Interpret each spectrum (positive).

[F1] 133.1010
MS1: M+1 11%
56.943 : 10.7 / 69.902 : 8.8 / 72.938 : 3.8 / 74.953 : 5.4 /
86.097 : 2.2 / 86.954 : 1.8 / 88.022 : 15.3 / 88.969 : 5.5 /
90.948 : 6.5 / 91.055 : 4.6 C7H7+ (loss of C3H6) / 93.071 : 10.7 C7H9+ (loss of C3H4) / 102.948 : 2.5 /
104.964 : 15.9 / 105.071 : 100.0 C8H9+ (loss of C2H4) / 106.074 : 6.5 / 118.942 : 7.2 /
122.974 : 2.0 / 131.085 : 1.9 / 133.101 : 73.6 precursor
Best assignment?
The ion is C10H13+. (p = 0.99). Retention time: 9.8 min. Collision energy 30.

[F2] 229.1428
57.071 : 11.9 C4H9+ / 67.055 : 11.4 C5H7+ / 69.071 : 9.5 C5H9+ / 81.071 : 10.9 C6H9+ /
88.076 : 29.2 / 91.055 : 9.1 C7H7+ / 93.071 : 12.5 C7H9+ / 95.086 : 9.0 C7H11+ /
96.996 : 24.6 / 99.081 : 9.2 C6H11O+ / 107.086 : 11.4 C8H11+ / 109.101 : 30.9 C8H13+ /
113.060 : 9.2 C6H9O2+ / 123.117 : 14.2 C9H15+ / 125.097 : 10.6 C8H13O+ / 133.101 : 82.5 C10H13+ (loss of C2H8O4) /
137.096 : 14.8 C9H13O+ (loss of C3H8O3) / 147.118 : 11.6 C11H15+ (loss of CH6O4) / 149.061 : 14.0 / 151.112 : 55.6 C10H15O+ (loss of C2H6O3) /
161.097 : 21.9 C11H13O+ (loss of CH8O3) / 169.085 : 13.2 / 179.106 : 38.3 / 193.124 : 9.7 C12H17O2+ (loss of 2 H2O) /
197.118 : 19.1 C11H17O3+ (loss of CH4O) / 212.165 : 8.8 / 215.129 : 100.0 C11H19O4+ (loss of CH2) / 216.133 : 8.4
What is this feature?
Ion C12H21O4+, likely [M+H]+ of C12H20O4; structure open. (p = 0.94). Retention time: 9.9 min. Collision energy 30.

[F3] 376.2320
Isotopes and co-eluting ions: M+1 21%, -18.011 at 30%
50.938 : 12.9 / 69.071 : 11.9 C5H9+ / 73.066 : 13.0 C4H9O+ / 88.076 : 34.1 /
93.076 : 13.4 / 95.086 : 24.3 C7H11+ / 97.065 : 100.0 C6H9O+ / 99.045 : 89.2 C5H7O2+ /
101.060 : 98.2 C5H9O2+ / 109.101 : 23.9 C8H13+ / 111.044 : 22.9 C6H7O2+ / 113.060 : 27.9 C6H9O2+ /
115.075 : 58.1 C6H11O2+ / 116.079 : 12.4 / 123.080 : 73.2 C8H11O+ / 137.096 : 45.4 C9H13O+ /
139.076 : 21.0 C8H11O2+ / 141.091 : 13.4 C8H13O2+ / 143.070 : 16.2 C7H11O3+ / 149.096 : 16.0 C10H13O+ /
153.090 : 25.1 / 157.085 : 26.0 / 169.087 : 23.6 C9H13O3+ / 199.098 : 49.9 /
252.071 : 13.9
What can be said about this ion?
The ion is C18H34NO7+. (p = 0.96). Retention time: 9.9 min. Collision energy 30.

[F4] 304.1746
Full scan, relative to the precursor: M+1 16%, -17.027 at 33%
88.076 : 40.4 C4H10NO+ / 97.065 : 38.5 C6H9O+ / 101.060 : 28.1 C5H9O2+ / 111.118 : 100.0 C8H15+ /
113.060 : 41.4 C6H9O2+ / 123.080 : 51.4 C8H11O+ / 131.988 : 32.3 / 139.076 : 27.2 C8H11O2+ /
141.091 : 97.2 C8H13O2+ / 169.085 : 51.1 / 201.863 : 42.1 / 220.101 : 30.3 /
223.133 : 36.7 C13H19O3+ (loss of CH7NO3) / 241.144 : 33.8 C13H21O4+ (loss of CH5NO2) / 261.326 : 27.4 / 273.066 : 30.1
Which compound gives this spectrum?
The ion is C14H26NO6+. (p = 0.90). Retention time: 10.0 min. Collision energy 30.
Chance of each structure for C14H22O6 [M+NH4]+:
  C=CCOC1OC(C)C(OC(C)=O)C2OC(C)(C)OC12 0.05
  C=CCOC1OC(C)C2OC(C)(C)OC2C1OC(C)=O 0.05
  C=C(C)C(=O)OCCOCCOCCOC(=O)C(=C)C 0.03
  not listed 0.87

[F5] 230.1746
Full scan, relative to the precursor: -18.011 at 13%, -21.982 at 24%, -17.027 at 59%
57.071 : 7.2 C4H9+ / 58.066 : 6.5 / 72.061 : 4.1 / 88.076 : 5.6 /
95.086 : 7.2 C7H11+ / 96.996 : 6.6 / 107.086 : 5.9 C8H11+ / 108.960 : 3.9 /
109.101 : 6.6 C8H13+ / 111.081 : 5.2 C7H11O+ / 119.085 : 4.1 C9H11+ / 121.101 : 20.2 C9H13+ /
123.080 : 4.9 C8H11O+ / 133.101 : 3.9 / 135.118 : 5.5 C10H15+ (loss of C2H9NO3) / 137.096 : 16.2 C9H13O+ (loss of C3H11NO2) /
139.111 : 5.4 C9H15O+ (loss of C3H9NO2) / 149.132 : 14.0 C11H17+ (loss of CH7NO3) / 151.112 : 3.9 / 153.128 : 7.5 C10H17O+ (loss of C2H7NO2) /
167.107 : 7.8 C10H15O2+ (loss of C2H9NO) / 169.085 : 4.1 / 177.127 : 33.3 / 188.925 : 4.3 /
194.156 : 4.8 / 195.138 : 100.0 C12H19O2+ (loss of H2O + NH3) / 212.165 : 5.7 C12H22NO2+ (loss of H2O) / 213.112 : 7.8
Identity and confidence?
Ion C12H24NO3+, likely [M+NH4]+ of C12H20O3; structure open. (p = 0.95). Retention time: 10.1 min. Collision energy 30.

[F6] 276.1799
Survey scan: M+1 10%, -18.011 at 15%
57.071 : 3.8 / 97.128 : 3.7 / 113.059 : 3.8 / 121.101 : 5.7 C9H13+ /
135.116 : 3.4 / 137.096 : 3.7 / 149.132 : 11.6 C11H17+ / 153.128 : 10.6 C10H17O+ /
171.103 : 4.5 C9H15O3+ / 177.127 : 27.1 / 183.103 : 9.8 C10H15O3+ (loss of C3H11NO2) / 185.100 : 4.1 /
195.138 : 100.0 C12H19O2+ (loss of CH7NO3) / 196.142 : 8.3 / 205.123 : 7.9 C13H17O2+ (loss of H9NO3) / 213.147 : 12.3 /
223.133 : 12.6 C13H19O3+ (loss of 2 H2O + NH3) / 235.169 : 5.6 / 241.108 : 4.7 / 245.270 : 3.4
Best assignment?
Ion C13H26NO5+, likely [M+NH4]+ of C13H22O5; structure open. (p = 0.97). Retention time: 10.2 min. Collision energy 30.

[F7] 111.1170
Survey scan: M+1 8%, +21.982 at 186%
55.055 : 24.2 C4H7+ (loss of C4H8) / 57.071 : 1.7 / 67.055 : 2.9 / 68.058 : 2.1 /
69.071 : 100.0 C5H9+ (loss of C3H6) / 70.074 : 3.2 / 79.018 : 1.3 / 83.086 : 6.1 C6H11+ (loss of C2H4) /
83.878 : 1.4 / 109.061 : 1.3
Best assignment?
The ion is C8H15+. (p = 1.00). Retention time: 10.3 min. Collision energy 30.

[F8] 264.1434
50.058 : 12.8 / 58.066 : 24.7 / 71.913 : 15.5 / 76.946 : 11.6 /
88.076 : 18.8 / 95.086 : 16.6 C7H11+ / 97.102 : 13.3 C7H13+ / 121.101 : 12.5 C9H13+ /
125.097 : 23.5 C8H13O+ / 127.076 : 40.4 C7H11O2+ / 130.922 : 14.8 / 137.096 : 17.6 C9H13O+ /
155.108 : 28.3 C9H15O2+ / 159.104 : 13.8 / 166.030 : 11.8 / 169.085 : 15.6 /
171.101 : 49.4 / 177.127 : 22.6 / 183.103 : 14.5 C10H15O3+ (loss of CH7NO3) / 189.112 : 100.0 C9H17O4+ (loss of C2H5NO2) /
219.175 : 19.1 / 229.145 : 31.7 / 235.962 : 13.5 / 250.936 : 13.1
What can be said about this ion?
The ion is C11H22NO6+. (p = 0.91). Retention time: 10.4 min. Collision energy 30.

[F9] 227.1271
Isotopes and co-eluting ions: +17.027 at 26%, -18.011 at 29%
57.071 : 15.4 C4H9+ / 69.071 : 14.7 C5H9+ / 81.071 : 13.3 C6H9+ / 83.086 : 14.0 C6H11+ /
85.065 : 14.7 C5H9O+ / 90.978 : 37.3 / 93.071 : 18.3 C7H9+ / 95.086 : 47.7 C7H11+ /
97.102 : 13.4 C7H13+ / 107.086 : 22.7 C8H11+ / 109.101 : 45.1 C8H13+ / 111.044 : 15.9 C6H7O2+ /
113.060 : 21.0 C6H9O2+ / 121.101 : 54.3 C9H13+ / 123.080 : 100.0 C8H11O+ / 135.080 : 21.9 C9H11O+ (loss of C3H8O3) /
137.133 : 59.8 C10H17+ (loss of C2H2O4) / 139.113 : 15.4 C9H15O+ (loss of C3H4O3) / 149.095 : 49.8 / 154.160 : 14.9 /
163.113 : 27.8 C11H15O+ (loss of CH2O2 + H2O) / 167.107 : 39.0 C10H15O2+ (loss of C2H4O2) / 169.087 : 52.1 C9H13O3+ (loss of C3H6O) / 181.124 : 16.8 C11H17O2+ (loss of CH2O2) /
184.101 : 15.1 / 191.108 : 36.2 / 197.165 : 36.4 / 209.117 : 14.1 C12H17O3+ (loss of H2O)
Which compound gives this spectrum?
Ion C12H19O4+, likely [M+H]+ of C12H18O4; structure open. (p = 0.97). Retention time: 10.6 min. Collision energy 30.

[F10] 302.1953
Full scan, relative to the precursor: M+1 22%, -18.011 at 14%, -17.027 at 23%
57.071 : 18.4 C4H9+ / 58.066 : 50.8 / 69.071 : 26.3 C5H9+ / 93.071 : 19.9 C7H9+ /
95.086 : 23.7 C7H11+ / 97.065 : 72.9 C6H9O+ / 99.044 : 100.0 C5H7O2+ / 101.060 : 72.3 C5H9O2+ /
105.002 : 18.5 / 107.086 : 30.9 C8H11+ / 111.080 : 26.3 C7H11O+ / 113.060 : 22.3 C6H9O2+ /
115.075 : 23.3 C6H11O2+ / 121.101 : 20.4 C9H13+ / 123.080 : 65.5 C8H11O+ / 125.097 : 29.9 C8H13O+ /
127.076 : 49.2 C7H11O2+ / 157.085 : 40.8 / 167.107 : 44.0 C10H15O2+ / 209.117 : 30.2 C12H17O3+ (loss of C3H11NO2) /
239.163 : 21.6
Which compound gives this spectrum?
The ion is C15H28NO5+. (p = 1.00). Retention time: 10.6 min. Collision energy 30.

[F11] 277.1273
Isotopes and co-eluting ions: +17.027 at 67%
55.033 : 1.9 / 105.019 : 2.0 / 109.101 : 3.6 / 115.076 : 2.1 /
129.019 : 4.7 C5H5O4+ / 133.050 : 6.8 C5H9O4+ / 157.049 : 100.0 C7H9O4+ / 185.045 : 2.5 /
201.128 : 2.2 / 235.169 : 8.3 / 241.144 : 3.0
Which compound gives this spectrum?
Best structure, with high confidence: Triethyl citrate, CCOC(=O)CC(O)(CC(=O)OCC)C(=O)OCC (C12H20O7, [M+H]+). (p = 0.91). Retention time: 10.8 min. Collision energy 30.
Chance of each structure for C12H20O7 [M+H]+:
  Triethyl citrate, CCOC(=O)CC(O)(CC(=O)OCC)C(=O)OCC 0.91
  not listed 0.09

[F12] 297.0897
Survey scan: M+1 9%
76.023 : 11.2 C2H6NS+ / 91.055 : 41.5 C7H7+ / 95.086 : 3.1 / 105.001 : 3.9 /
109.101 : 5.2 C8H13+ / 120.081 : 93.9 C8H10N+ / 121.102 : 3.5 / 122.028 : 53.9 C3H8NO2S+ /
123.082 : 2.8 / 133.043 : 3.6 / 148.075 : 87.0 / 161.038 : 33.5 /
176.071 : 100.0 C10H10NO2+ / 177.075 : 5.1 / 179.049 : 11.6 C5H11N2O3S+ / 209.117 : 2.9 /
279.083 : 3.9 / 279.233 : 3.3
Identity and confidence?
Ion C13H17N2O4S+, likely [M+H]+ of C13H16N2O4S; structure open. Likely class: Carboxylic acids and derivatives. (p = 1.00). Retention time: 10.9 min. Collision energy 30.
Chance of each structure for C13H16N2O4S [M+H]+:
  O=C(Cc1ccccc1)NCC(=O)NC(CS)C(=O)O (in silico) 0.22
  not listed 0.78

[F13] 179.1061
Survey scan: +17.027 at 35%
57.034 : 13.5 C3H5O+ / 73.029 : 2.3 / 84.960 : 1.9 / 88.022 : 10.1 /
91.054 : 4.9 C7H7+ (loss of C4H8O2) / 105.071 : 26.4 C8H9+ (loss of C3H6O2) / 107.050 : 4.6 C7H7O+ (loss of C4H8O) / 109.065 : 14.9 C7H9O+ (loss of C4H6O) /
116.053 : 2.7 / 116.953 : 2.6 / 119.050 : 3.9 / 119.976 : 2.4 /
121.973 : 3.9 / 123.118 : 2.7 / 132.959 : 3.1 / 133.065 : 100.0 C9H9O+ (loss of C2H6O) /
134.068 : 4.9 / 135.080 : 3.7 / 136.112 : 3.6 / 137.097 : 18.3 C9H13O+ (loss of C2H2O) /
151.075 : 46.4 C9H11O2+ (loss of C2H4) / 152.079 : 2.6 / 161.097 : 49.7 C11H13O+ (loss of H2O) / 162.098 : 2.7
Which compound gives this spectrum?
Ion C11H15O2+, likely [M+H]+ of C11H14O2; structure open. (p = 0.96). Retention time: 11.2 min. Collision energy 30.

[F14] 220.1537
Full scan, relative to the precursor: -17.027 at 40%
53.039 : 11.9 C4H5+ / 55.055 : 4.4 C4H7+ / 57.071 : 3.6 / 67.055 : 4.0 C5H7+ /
70.914 : 10.3 / 73.066 : 3.7 / 81.071 : 6.3 C6H9+ / 95.049 : 7.5 C6H7O+ /
97.065 : 6.1 C6H9O+ / 105.045 : 4.9 / 111.118 : 4.6 C8H15+ / 115.076 : 3.3 /
121.101 : 15.9 C9H13+ (loss of CH9NO4) / 137.107 : 10.9 / 139.111 : 48.2 C9H15O+ (loss of CH7NO3) / 141.001 : 32.9 /
142.004 : 10.3 / 149.096 : 4.4 C10H13O+ (loss of H9NO3) / 157.123 : 6.0 C9H17O2+ (loss of CH5NO2) / 161.097 : 5.4 /
175.147 : 5.0 / 177.127 : 3.8 / 185.117 : 27.2 / 203.128 : 100.0 C10H19O4+ (loss of NH3) /
205.159 : 3.6
Best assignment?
Ion C10H22NO4+, likely [M+NH4]+ of C10H18O4; structure open. (p = 0.98). Retention time: 11.2 min. Collision energy 30.
Chance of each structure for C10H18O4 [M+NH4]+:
  Sebacic acid, O=C(O)CCCCCCCCC(=O)O 0.06
  not listed 0.94

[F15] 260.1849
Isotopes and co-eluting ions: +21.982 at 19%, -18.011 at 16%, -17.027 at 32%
57.071 : 8.7 C4H9+ / 71.050 : 10.9 C4H7O+ / 81.071 : 18.4 C6H9+ / 83.086 : 15.0 C6H11+ /
85.065 : 14.4 C5H9O+ / 95.086 : 40.6 C7H11+ / 97.065 : 21.7 C6H9O+ / 99.081 : 10.4 C6H11O+ /
100.076 : 8.2 / 109.101 : 10.3 C8H13+ / 115.075 : 10.5 C6H11O2+ / 119.085 : 9.0 C9H11+ /
121.101 : 14.2 C9H13+ / 123.080 : 11.2 C8H11O+ / 133.101 : 11.7 C10H13+ / 137.133 : 11.0 C10H17+ /
161.133 : 100.0 C12H17+ (loss of CH9NO4) / 171.118 : 9.4 C13H15+ (loss of H11NO4) / 179.142 : 81.2 / 189.127 : 13.1 /
196.171 : 22.2 C12H22NO+ (loss of CH2O2 + H2O) / 197.153 : 39.4 C12H21O2+ (loss of CH5NO2) / 207.138 : 29.3 C13H19O2+ (loss of 2 H2O + NH3) / 214.181 : 26.4 C12H24NO2+ (loss of CH2O2) /
215.165 : 49.7 C12H23O3+ (loss of CH3NO) / 224.164 : 14.3 / 225.042 : 12.6
Best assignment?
The ion is C13H26NO4+. (p = 0.99). Retention time: 11.2 min. Collision energy 30.

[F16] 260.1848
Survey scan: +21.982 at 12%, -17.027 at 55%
55.055 : 14.4 C4H7+ / 57.071 : 19.3 C4H9+ / 69.071 : 20.3 C5H9+ / 83.086 : 19.6 C6H11+ /
95.085 : 14.4 C7H11+ / 109.101 : 23.9 C8H13+ / 113.060 : 27.8 C6H9O2+ / 123.117 : 17.6 C9H15+ /
132.976 : 13.4 / 145.103 : 14.9 / 161.132 : 27.1 / 179.143 : 100.0 C12H19O+ (loss of CH7NO3) /
180.147 : 14.1 / 197.154 : 46.8 C12H21O2+ (loss of CH5NO2) / 207.138 : 19.4 C13H19O2+ (loss of 2 H2O + NH3) / 243.159 : 41.2 C13H23O4+ (loss of NH3) /
255.197 : 13.7
Best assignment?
Ion C13H26NO4+, likely [M+NH4]+ of C13H22O4; structure open. (p = 0.94). Retention time: 11.6 min. Collision energy 30.

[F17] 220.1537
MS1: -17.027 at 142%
53.039 : 26.6 C4H5+ / 58.066 : 13.9 / 73.066 : 18.7 C4H9O+ / 81.071 : 13.2 C6H9+ /
83.086 : 11.0 C6H11+ / 95.049 : 14.9 C6H7O+ / 97.102 : 23.6 C7H13+ / 105.045 : 9.6 /
123.082 : 16.5 C8H11O+ (loss of C2H11NO3) / 125.097 : 51.3 C8H13O+ (loss of C2H9NO3) / 133.101 : 12.6 / 135.080 : 13.5 C9H11O+ (loss of CH11NO3) /
137.107 : 32.6 / 139.113 : 14.6 C9H15O+ (loss of CH7NO3) / 141.001 : 53.9 / 142.004 : 15.3 /
145.101 : 10.6 / 153.092 : 16.8 C9H13O2+ (loss of CH9NO2) / 157.123 : 22.9 C9H17O2+ (loss of CH5NO2) / 161.097 : 16.2 /
175.149 : 14.5 / 176.145 : 10.3 / 185.117 : 18.3 / 203.128 : 100.0 C10H19O4+ (loss of NH3)
What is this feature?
Ion C10H22NO4+, likely [M+NH4]+ of C10H18O4; structure open. (p = 0.96). Retention time: 11.7 min. Collision energy 30.
Chance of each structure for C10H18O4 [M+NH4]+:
  COC(=O)CCCCCCCC(=O)O 0.11
  Sebacic acid, O=C(O)CCCCCCCCC(=O)O 0.06
  not listed 0.83

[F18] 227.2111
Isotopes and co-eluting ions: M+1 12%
55.055 : 1.4 / 57.071 : 4.9 C4H9+ / 58.066 : 1.5 / 61.041 : 14.5 /
69.071 : 5.4 C5H9+ / 71.086 : 4.5 C5H11+ / 73.040 : 100.0 C2H5N2O+ / 81.071 : 1.0 /
83.086 : 8.3 C6H11+ / 85.102 : 1.0 / 95.086 : 2.3 / 97.102 : 8.6 C7H13+ /
101.072 : 2.3 / 109.101 : 2.8 / 111.118 : 12.7 C8H15+ / 121.101 : 1.5 /
123.080 : 1.8 / 129.102 : 1.5 / 135.118 : 1.0 / 171.149 : 1.2 /
184.205 : 4.2 / 210.185 : 5.1 C13H24NO+ (loss of NH3) / 227.212 : 61.5 precursor
Identity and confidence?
Ion C13H27N2O+, likely [M+H]+ of C13H26N2O; structure open. (p = 0.70). Retention time: 11.8 min. Collision energy 30.

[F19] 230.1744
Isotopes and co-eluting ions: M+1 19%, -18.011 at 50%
57.071 : 2.0 / 58.066 : 1.8 / 67.055 : 3.2 / 69.071 : 3.8 /
81.071 : 3.5 / 83.086 : 4.0 C6H11+ / 85.065 : 1.6 / 93.071 : 3.2 /
95.086 : 4.7 C7H11+ / 97.065 : 4.4 C6H9O+ / 99.081 : 1.9 / 107.086 : 2.7 /
109.101 : 2.3 / 111.081 : 2.4 / 135.118 : 1.9 / 139.113 : 2.3 /
149.132 : 19.1 / 158.027 : 1.7 / 159.118 : 3.8 / 166.160 : 21.1 C11H20N+ (loss of CH2O2 + H2O) /
167.143 : 12.1 C11H19O+ (loss of CH5NO2) / 177.129 : 2.2 / 184.169 : 9.1 C11H22NO+ (loss of CH2O2) / 194.154 : 9.2 C12H20NO+ (loss of 2 H2O) /
195.138 : 2.6 / 212.165 : 100.0 C12H22NO2+ (loss of H2O) / 213.168 : 5.9 / 230.174 : 1.8 precursor
What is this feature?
Ion C12H24NO3+, likely [M+H]+ of C12H23NO3; structure open. Likely class: Fatty Acyls. (p = 0.97). Retention time: 11.8 min. Collision energy 30.
Chance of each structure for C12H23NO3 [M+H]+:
  12-amino-12-oxododecanoic acid, NC(=O)CCCCCCCCCCC(=O)O (in silico) 0.21
  not listed 0.79

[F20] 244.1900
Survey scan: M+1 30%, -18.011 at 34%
58.066 : 3.5 / 67.055 : 3.4 / 69.071 : 5.6 C5H9+ / 71.050 : 3.3 /
74.097 : 7.0 C4H12N+ / 81.071 : 7.8 C6H9+ / 83.086 : 6.6 C6H11+ / 93.071 : 4.3 C7H9+ /
95.086 : 5.3 C7H11+ / 97.065 : 3.1 / 105.071 : 3.0 / 107.086 : 5.9 C8H11+ /
109.101 : 3.9 / 111.081 : 4.4 C7H11O+ / 121.101 : 4.6 C9H13+ / 123.118 : 3.5 /
125.097 : 3.9 / 135.116 : 5.0 / 149.132 : 28.7 C11H17+ (loss of C2H9NO3) / 159.118 : 5.7 C12H15+ (loss of CH11NO3) /
166.160 : 16.8 C11H20N+ (loss of C2H6O3) / 167.144 : 18.0 C11H19O+ (loss of C2H7NO2) / 177.127 : 5.9 / 184.170 : 8.5 C11H22NO+ (loss of C2H4O2) /
194.154 : 8.4 C12H20NO+ (loss of CH6O2) / 212.165 : 100.0 C12H22NO2+ (loss of CH4O) / 213.168 : 4.8 / 226.180 : 12.5
Which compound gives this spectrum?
Ion C13H26NO3+, likely [M+H]+ of C13H25NO3; structure open. (p = 0.97). Retention time: 11.9 min. Collision energy 30.

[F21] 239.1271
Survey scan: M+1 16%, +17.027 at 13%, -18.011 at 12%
57.071 : 5.6 C4H9+ / 58.066 : 5.4 / 59.050 : 89.3 C3H7O+ / 71.050 : 3.7 /
73.040 : 9.1 / 81.071 : 4.6 C6H9+ / 83.086 : 4.1 C6H11+ / 89.061 : 9.8 C4H9O2+ /
95.086 : 8.5 C7H11+ / 101.060 : 5.9 C5H9O2+ / 105.034 : 74.1 C7H5O+ / 109.101 : 8.1 C8H13+ /
111.081 : 3.2 / 117.092 : 3.6 / 119.085 : 3.3 / 121.102 : 7.8 C9H13+ /
123.080 : 16.4 C8H11O+ / 131.085 : 3.4 / 133.087 : 5.9 C6H13O3+ / 137.133 : 4.5 C10H17+ /
163.075 : 100.0 C10H11O2+ (loss of C3H8O2) / 164.080 : 4.1 / 175.149 : 4.2 / 179.179 : 3.0 /
181.121 : 3.0 / 203.145 : 2.9 / 211.169 : 4.6 / 226.131 : 3.2
What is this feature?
Ion C13H19O4+, likely [M+H]+ of C13H18O4; structure open. (p = 0.94). Retention time: 12.1 min. Collision energy 30.
Chance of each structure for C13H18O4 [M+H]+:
  2-[2-(2-methoxyethoxy)ethoxy]-1-phenylethanone, COCCOCCOCC(=O)c1ccccc1 0.14
  1-(2-hydroxypropoxy)propan-2-yl benzoate, CC(O)COCC(C)OC(=O)c1ccccc1 0.09
  not listed 0.77

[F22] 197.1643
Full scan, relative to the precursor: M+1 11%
57.070 : 1.0 C4H9+ / 61.041 : 1.5 / 69.071 : 1.3 C5H9+ / 72.938 : 0.9 /
73.040 : 12.1 C2H5N2O+ / 81.071 : 2.0 C6H9+ / 84.081 : 1.1 C5H10N+ / 88.969 : 1.3 /
90.948 : 1.1 / 95.086 : 3.0 C7H11+ / 104.963 : 3.3 / 105.935 : 2.1 /
109.102 : 1.9 C8H13+ (loss of C3H8N2O) / 115.087 : 0.9 C5H11N2O+ (loss of C6H10) / 121.101 : 1.1 C9H13+ (loss of C2H8N2O) / 123.080 : 1.6 C8H11O+ (loss of C3H10N2) /
123.945 : 0.9 / 127.087 : 8.3 C6H11N2O+ (loss of C5H10) / 128.951 : 0.9 / 132.959 : 5.0 /
137.133 : 11.9 C10H17+ (loss of CH4N2O) / 138.136 : 0.8 / 141.103 : 1.3 C7H13N2O+ (loss of C4H8) / 149.961 : 2.5 /
150.969 : 3.2 / 154.159 : 1.5 C10H20N+ (loss of HNCO) / 167.971 : 0.9 / 197.165 : 100.0 precursor
Identity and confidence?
Ion C11H21N2O+, likely [M+H]+ of C11H20N2O; structure open. (p = 0.93). Retention time: 12.1 min. Collision energy 30.
Chance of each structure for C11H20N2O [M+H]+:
  CC(C)=CCCC(C)=CCNC(N)=O (in silico) 0.06
  7,7,9-trimethyl-1-oxa-3-azaspiro[4.5]dec-2-en-2-amine, CC1CC(C)(C)CC2(CN=C(N)O2)C1 0.05
  not listed 0.89

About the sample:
Species: Homo sapiens
Instrument: Agilent 6545 QTOF
Preparation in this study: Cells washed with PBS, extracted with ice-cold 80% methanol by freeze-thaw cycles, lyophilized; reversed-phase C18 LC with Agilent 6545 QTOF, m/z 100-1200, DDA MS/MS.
Material: breast cancer cells
Extract: 80% methanol
Strain: MDA-MB-231
Genotype: control (empty vector)
Sample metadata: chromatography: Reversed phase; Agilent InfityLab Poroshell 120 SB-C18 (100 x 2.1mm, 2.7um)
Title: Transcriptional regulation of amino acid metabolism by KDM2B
